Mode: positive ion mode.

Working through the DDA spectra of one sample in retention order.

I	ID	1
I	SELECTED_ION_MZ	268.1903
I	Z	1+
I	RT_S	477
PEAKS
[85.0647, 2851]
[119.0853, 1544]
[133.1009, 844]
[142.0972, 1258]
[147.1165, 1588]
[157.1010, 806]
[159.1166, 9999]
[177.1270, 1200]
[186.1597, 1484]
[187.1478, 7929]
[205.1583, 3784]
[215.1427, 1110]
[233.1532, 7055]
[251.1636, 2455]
Ion C15H26NO3+, likely [M+NH4]+ of C15H22O3; structure open.

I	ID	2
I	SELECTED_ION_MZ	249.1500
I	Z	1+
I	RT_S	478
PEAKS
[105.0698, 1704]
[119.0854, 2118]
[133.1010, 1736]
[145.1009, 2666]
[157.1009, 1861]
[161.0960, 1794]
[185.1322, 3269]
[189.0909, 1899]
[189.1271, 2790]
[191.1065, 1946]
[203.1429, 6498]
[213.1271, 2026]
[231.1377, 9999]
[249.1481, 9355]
Fragments: 231.1377 C15H19O2+, 203.1429 C14H19O+. Composition C15H21O3+; not identified further. Likely class: Prenol lipids.
Ranked candidates for C15H20O3 [M+H]+: Damsin, C=C1C(=O)OC2C1CCC(C)C1CCC(=O)C12C 0.09; parthenolide, C=C1C(=O)OC2C1CCC(C)=CCCC1(C)OC21 0.08; something else 0.83

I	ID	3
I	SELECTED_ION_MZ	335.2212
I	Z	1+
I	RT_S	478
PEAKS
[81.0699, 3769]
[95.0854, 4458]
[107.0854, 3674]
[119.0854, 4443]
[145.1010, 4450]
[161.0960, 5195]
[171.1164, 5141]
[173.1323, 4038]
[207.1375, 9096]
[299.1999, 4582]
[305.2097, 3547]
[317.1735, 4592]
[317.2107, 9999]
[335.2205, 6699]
Composition C20H31O4+; not identified further.

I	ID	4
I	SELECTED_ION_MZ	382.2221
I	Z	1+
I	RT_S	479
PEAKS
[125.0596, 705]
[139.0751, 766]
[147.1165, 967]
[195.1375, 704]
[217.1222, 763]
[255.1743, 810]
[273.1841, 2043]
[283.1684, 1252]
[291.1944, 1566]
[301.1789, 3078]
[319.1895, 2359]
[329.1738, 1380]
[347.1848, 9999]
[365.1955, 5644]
Fragments: 365.1955 C20H29O6+, 347.1848 C20H27O5+, 319.1895 C19H27O4+, 301.1789 C19H25O3+. Ion C20H32NO6+, likely [M+NH4]+ of C20H28O6; structure open.

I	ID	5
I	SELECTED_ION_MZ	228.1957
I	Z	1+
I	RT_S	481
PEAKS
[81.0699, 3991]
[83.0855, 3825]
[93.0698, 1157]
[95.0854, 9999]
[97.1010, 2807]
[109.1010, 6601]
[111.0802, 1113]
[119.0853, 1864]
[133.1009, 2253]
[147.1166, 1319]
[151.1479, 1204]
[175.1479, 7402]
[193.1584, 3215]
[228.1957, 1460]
Assigned ions: 175.1479 C13H19+, 109.1010 C8H13+, 95.0854 C7H11+. Composition C13H26NO2+; not identified further. Likely class: Fatty Acyls.

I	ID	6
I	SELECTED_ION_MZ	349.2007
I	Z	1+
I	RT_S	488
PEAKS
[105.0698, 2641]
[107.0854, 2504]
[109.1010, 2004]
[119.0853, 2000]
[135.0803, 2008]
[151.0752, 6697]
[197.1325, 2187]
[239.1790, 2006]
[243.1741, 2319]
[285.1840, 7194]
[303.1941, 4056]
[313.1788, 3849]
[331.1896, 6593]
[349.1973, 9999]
Fragments: 331.1896 C20H27O4+, 313.1788 C20H25O3+, 303.1941 C19H27O3+, 285.1840 C19H25O2+, 151.0752 C9H11O2+, 105.0698 C8H9+. Composition C20H29O5+; not identified further.

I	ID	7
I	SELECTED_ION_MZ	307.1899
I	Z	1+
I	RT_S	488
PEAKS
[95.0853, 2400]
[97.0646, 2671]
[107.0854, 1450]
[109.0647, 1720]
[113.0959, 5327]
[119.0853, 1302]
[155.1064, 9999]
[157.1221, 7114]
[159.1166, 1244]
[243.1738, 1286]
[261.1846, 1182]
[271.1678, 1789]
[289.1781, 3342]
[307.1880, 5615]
Assigned ions: 157.1221 C9H17O2+, 155.1064 C9H15O2+, 113.0959 C7H13O+. Composition C18H27O4+; not identified further.

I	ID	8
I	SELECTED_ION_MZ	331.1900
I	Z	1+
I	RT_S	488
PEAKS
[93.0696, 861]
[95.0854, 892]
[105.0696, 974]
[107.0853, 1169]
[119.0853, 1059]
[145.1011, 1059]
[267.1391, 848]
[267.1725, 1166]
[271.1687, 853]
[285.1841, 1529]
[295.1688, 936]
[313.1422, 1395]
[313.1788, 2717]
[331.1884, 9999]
Composition C20H27O4+; not identified further.

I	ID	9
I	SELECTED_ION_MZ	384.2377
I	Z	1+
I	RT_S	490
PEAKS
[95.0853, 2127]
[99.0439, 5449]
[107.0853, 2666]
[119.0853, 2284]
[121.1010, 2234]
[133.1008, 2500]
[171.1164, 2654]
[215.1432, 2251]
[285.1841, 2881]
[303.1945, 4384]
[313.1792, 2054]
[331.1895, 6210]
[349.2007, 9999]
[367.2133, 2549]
Assigned ions: 349.2007 C20H29O5+, 331.1895 C20H27O4+, 303.1945 C19H27O3+, 99.0439 C5H7O2+. Ion C20H34NO6+, likely [M+NH4]+ of C20H30O6; structure open.

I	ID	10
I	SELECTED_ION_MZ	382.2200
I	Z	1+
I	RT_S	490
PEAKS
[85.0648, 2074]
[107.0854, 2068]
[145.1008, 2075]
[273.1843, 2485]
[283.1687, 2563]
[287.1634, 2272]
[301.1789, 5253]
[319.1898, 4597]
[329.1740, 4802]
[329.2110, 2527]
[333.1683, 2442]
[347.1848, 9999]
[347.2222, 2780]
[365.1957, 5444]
Ion C20H32NO6+, likely [M+NH4]+ of C20H28O6; structure open.

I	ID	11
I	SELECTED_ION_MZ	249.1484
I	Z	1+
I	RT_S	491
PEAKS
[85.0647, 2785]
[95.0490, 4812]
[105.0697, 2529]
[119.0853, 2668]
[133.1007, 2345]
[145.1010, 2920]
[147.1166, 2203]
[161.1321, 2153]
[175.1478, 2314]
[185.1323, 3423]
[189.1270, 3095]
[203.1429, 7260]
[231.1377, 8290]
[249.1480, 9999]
Composition C15H21O3+; not identified further. Likely class: Prenol lipids.

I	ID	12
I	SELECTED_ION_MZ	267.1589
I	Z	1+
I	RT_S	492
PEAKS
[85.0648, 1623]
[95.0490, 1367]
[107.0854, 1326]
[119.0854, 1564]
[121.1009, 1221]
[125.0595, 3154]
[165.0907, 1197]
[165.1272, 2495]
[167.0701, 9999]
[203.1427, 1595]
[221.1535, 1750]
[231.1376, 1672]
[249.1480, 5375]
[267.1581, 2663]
Composition C15H23O4+; not identified further.

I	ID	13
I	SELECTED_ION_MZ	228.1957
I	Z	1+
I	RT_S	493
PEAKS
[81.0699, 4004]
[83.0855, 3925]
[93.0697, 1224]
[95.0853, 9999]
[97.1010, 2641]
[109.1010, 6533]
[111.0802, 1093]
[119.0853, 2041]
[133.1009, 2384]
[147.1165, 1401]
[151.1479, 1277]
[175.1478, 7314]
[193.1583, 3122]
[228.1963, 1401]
Composition C13H26NO2+; not identified further. Likely class: Fatty Acyls.

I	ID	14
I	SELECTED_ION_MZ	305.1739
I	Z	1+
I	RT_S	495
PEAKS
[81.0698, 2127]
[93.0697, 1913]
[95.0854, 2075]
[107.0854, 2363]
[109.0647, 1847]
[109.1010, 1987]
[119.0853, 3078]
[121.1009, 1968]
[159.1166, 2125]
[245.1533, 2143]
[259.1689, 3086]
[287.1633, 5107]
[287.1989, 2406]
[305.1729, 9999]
Peaks explained: 287.1633 C18H23O3+, 259.1689 C17H23O2+, 119.0853 C9H11+, 107.0854 C8H11+. Composition C18H25O4+; not identified further.

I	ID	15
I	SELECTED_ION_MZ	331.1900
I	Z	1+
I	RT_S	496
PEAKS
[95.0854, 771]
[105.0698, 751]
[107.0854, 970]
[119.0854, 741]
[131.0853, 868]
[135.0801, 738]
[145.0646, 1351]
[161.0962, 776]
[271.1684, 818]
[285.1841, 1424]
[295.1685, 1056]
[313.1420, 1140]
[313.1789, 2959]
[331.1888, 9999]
Composition C20H27O4+; not identified further.

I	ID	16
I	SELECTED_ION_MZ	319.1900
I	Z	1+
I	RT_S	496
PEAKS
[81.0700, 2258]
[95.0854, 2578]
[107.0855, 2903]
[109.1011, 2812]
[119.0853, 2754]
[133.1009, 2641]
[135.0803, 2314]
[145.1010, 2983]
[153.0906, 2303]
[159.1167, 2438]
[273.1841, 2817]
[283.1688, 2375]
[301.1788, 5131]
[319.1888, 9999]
Composition C19H27O4+; not identified further.

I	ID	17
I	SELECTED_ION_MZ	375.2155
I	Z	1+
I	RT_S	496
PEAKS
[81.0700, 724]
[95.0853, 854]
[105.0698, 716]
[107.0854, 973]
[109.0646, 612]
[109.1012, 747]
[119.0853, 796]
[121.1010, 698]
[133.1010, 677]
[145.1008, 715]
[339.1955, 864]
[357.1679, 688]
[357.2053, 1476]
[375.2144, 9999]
Composition C22H31O5+; not identified further.

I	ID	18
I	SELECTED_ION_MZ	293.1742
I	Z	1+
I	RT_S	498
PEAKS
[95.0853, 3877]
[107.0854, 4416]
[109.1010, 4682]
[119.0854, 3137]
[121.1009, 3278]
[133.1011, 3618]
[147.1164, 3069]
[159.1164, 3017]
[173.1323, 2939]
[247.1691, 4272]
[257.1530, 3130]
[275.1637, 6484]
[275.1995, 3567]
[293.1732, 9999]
Composition C17H25O4+; not identified further.

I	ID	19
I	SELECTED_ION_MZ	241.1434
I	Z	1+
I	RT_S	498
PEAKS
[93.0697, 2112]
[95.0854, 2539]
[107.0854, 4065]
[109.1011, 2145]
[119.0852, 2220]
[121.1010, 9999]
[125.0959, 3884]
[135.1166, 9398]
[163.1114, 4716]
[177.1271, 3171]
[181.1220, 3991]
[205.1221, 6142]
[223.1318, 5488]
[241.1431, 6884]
Fragment formulas: 205.1221 C13H17O2+, 135.1166 C10H15+. Ion C13H21O4+, likely [M+H]+ of C13H20O4; structure open.

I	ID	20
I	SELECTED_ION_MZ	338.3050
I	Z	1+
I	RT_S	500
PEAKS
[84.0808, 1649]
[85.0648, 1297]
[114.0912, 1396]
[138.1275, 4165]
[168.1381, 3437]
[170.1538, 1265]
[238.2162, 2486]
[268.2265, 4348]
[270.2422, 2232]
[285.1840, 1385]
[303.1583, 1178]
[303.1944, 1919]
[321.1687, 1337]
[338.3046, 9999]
Assigned ions: 268.2265 C16H30NO2+, 168.1381 C10H18NO+, 138.1275 C9H16N+. Composition C21H40NO2+; not identified further.
